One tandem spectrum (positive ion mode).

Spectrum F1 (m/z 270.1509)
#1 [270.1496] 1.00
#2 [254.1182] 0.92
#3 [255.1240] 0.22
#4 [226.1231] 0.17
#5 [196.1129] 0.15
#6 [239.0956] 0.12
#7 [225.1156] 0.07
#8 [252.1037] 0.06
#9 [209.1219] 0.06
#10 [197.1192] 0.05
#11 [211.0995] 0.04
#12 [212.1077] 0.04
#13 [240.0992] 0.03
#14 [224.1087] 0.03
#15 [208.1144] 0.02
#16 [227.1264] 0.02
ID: Ion formula C17H20NO2+; adduct and structure open. (p = 0.91). It comes off at 137 s.

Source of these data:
Instrument: Maxis II HD Bruker q-TOF
Run type: standard
Title: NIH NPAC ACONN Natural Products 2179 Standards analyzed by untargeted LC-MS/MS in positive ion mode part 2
Tags: Standards, Natural Products, NIH, Spectral libraries, Pure compounds
